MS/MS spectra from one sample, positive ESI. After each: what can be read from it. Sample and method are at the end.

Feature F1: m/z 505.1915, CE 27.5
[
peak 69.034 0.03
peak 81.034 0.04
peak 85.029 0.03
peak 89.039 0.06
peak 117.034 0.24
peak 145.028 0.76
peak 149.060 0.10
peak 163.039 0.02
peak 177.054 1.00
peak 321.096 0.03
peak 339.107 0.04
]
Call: Ion C22H33O13+, likely [M+H]+ of C22H32O13; structure open. Confidence 0.95.
Possible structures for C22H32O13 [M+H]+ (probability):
- COc1cc(C=CC(=O)OCC2OC(OCC(O)C(O)C(O)C(C)O)C(O)C(O)C2O)ccc1O (in silico) 0.20
- none of these 0.80

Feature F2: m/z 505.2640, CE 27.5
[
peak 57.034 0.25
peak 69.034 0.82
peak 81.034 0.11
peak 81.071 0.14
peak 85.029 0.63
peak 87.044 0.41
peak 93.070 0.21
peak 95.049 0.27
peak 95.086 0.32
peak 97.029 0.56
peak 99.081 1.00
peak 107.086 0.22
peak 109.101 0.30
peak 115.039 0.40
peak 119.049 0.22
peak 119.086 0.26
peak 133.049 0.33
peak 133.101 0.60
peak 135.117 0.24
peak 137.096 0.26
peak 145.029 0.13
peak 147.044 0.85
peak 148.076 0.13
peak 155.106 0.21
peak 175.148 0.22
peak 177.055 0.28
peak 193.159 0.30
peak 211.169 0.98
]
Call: Ion C24H41O11+, likely [M+H]+ of C24H40O11; structure open. Confidence 0.90.

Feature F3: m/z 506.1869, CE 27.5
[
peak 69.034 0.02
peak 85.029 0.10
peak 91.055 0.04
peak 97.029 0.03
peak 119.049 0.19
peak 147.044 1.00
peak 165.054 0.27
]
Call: Ion C21H32NO13+, likely [M+NH4]+ of C21H28O13; structure open. Class: Cinnamic acids and derivatives. Confidence 1.00.
Possible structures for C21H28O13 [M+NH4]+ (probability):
- O=C(C=Cc1ccc(OC2OC(CO)C(O)C(O)C2O)cc1)OC1OC(CO)C(O)C(O)C1O (in silico) 0.20
- none of these 0.80

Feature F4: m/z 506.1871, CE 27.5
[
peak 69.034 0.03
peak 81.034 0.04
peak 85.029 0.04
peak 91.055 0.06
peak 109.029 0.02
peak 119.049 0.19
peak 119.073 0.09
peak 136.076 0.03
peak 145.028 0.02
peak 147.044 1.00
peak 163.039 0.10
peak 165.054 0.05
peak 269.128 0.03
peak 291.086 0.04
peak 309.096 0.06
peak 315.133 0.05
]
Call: Ion C21H32NO13+, likely [M+NH4]+ of C21H28O13; structure open. Class: Cinnamic acids and derivatives. Confidence 0.95.
Possible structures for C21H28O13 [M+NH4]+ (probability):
- O=C(C=Cc1ccc(OC2OC(CO)C(O)C(O)C2O)cc1)OC1OC(CO)C(O)C(O)C1O (in silico) 0.20
- none of these 0.80

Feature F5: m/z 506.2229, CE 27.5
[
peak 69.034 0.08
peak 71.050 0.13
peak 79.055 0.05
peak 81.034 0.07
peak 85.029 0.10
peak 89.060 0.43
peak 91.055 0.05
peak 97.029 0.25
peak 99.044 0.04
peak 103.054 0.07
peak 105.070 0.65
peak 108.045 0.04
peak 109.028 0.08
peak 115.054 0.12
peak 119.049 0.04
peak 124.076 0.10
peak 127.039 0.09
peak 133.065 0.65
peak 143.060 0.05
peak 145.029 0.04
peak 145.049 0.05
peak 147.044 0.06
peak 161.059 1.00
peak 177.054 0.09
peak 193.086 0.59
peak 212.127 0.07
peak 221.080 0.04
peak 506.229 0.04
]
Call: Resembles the [M+NH4]+ spectrum of 3-[4-(beta-D-Glucopyranosyloxy)-3,5-dimethoxyphenyl]-2-propen-1-yl beta-D-glucopyranoside (COc1cc(C=CCOC2OC(CO)C(O)C(O)C2O)cc(OC)c1OC1OC(CO)C(O)C(O)C1O, m/z 552.2287); the precursor differs by -CH2O2. Likely C22H32O12, observed as [M+NH4]+. The scaffold is a hypothesis.

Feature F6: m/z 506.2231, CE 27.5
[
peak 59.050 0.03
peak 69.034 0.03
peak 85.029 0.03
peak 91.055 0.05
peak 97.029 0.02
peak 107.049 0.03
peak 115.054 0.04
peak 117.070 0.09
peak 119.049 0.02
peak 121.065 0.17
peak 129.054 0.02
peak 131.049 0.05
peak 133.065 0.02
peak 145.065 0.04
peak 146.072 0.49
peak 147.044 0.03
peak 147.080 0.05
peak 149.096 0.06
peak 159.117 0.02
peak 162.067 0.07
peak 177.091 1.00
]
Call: Tentative composition C22H36NO12+. Confidence 0.82.

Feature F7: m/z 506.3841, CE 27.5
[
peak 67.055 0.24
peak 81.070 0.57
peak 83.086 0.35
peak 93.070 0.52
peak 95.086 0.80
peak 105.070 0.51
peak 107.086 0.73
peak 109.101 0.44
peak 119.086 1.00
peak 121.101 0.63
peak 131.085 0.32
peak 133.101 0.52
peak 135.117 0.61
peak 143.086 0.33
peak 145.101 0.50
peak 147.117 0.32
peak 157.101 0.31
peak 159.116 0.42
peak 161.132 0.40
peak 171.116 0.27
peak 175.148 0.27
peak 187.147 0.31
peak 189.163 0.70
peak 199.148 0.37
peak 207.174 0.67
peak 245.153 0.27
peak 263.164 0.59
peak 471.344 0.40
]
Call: Ion C30H52NO5+, likely [M+NH4]+ of C30H48O5; structure open. Confidence 0.96.
Possible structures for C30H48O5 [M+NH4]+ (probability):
- Asiatic Acid, CC1CCC2(C(=O)O)CCC3(C)C(=CCC4C5(C)CC(O)C(O)C(C)(CO)C5CCC43C)C2C1C 0.06
- CC1(C)CCC2(C(=O)O)CCC3(C)C(=CCC4C(C)(CCC(=O)O)C(C(C)(C)O)CCC43C)C2C1 0.05
- arjunic acid, CC1(C)CCC2(C(=O)O)CCC3(C)C(=CCC4C5(C)CC(O)C(O)C(C)(C)C5CCC43C)C2C1O 0.04
- bayogenin, CC1(C)CCC2(C(=O)O)CCC3(C)C(=CCC4C5(C)CC(O)C(O)C(C)(CO)C5CCC43C)C2C1 0.03
- nipponogenin E, CC1(CO)CCC2(C(=O)O)CCC3(C)C(=CCC4C5(C)CCC(O)C(C)(CO)C5CCC43C)C2C1 0.03
- none of these 0.79

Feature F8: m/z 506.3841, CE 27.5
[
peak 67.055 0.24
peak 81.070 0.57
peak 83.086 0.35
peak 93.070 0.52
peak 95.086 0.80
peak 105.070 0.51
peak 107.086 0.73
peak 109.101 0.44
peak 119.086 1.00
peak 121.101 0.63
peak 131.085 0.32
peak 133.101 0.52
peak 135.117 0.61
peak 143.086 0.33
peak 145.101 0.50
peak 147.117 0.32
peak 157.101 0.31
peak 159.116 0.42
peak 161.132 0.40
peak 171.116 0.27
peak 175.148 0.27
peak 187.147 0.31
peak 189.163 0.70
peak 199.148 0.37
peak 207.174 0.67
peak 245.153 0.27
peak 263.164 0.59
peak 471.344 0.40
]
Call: Ion C30H52NO5+, likely [M+NH4]+ of C30H48O5; structure open. Confidence 0.96.
Possible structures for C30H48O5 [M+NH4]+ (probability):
- Asiatic Acid, CC1CCC2(C(=O)O)CCC3(C)C(=CCC4C5(C)CC(O)C(O)C(C)(CO)C5CCC43C)C2C1C 0.06
- CC1(C)CCC2(C(=O)O)CCC3(C)C(=CCC4C(C)(CCC(=O)O)C(C(C)(C)O)CCC43C)C2C1 0.05
- arjunic acid, CC1(C)CCC2(C(=O)O)CCC3(C)C(=CCC4C5(C)CC(O)C(O)C(C)(C)C5CCC43C)C2C1O 0.04
- bayogenin, CC1(C)CCC2(C(=O)O)CCC3(C)C(=CCC4C5(C)CC(O)C(O)C(C)(CO)C5CCC43C)C2C1 0.03
- nipponogenin E, CC1(CO)CCC2(C(=O)O)CCC3(C)C(=CCC4C5(C)CCC(O)C(C)(CO)C5CCC43C)C2C1 0.03
- none of these 0.79

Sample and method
Study organism: Crataegus pinnatifida
MS platform: Q Exactive
Dataset: Reference metabolome of Crataegus pinnatifida, several tissues, redundant spectra removed
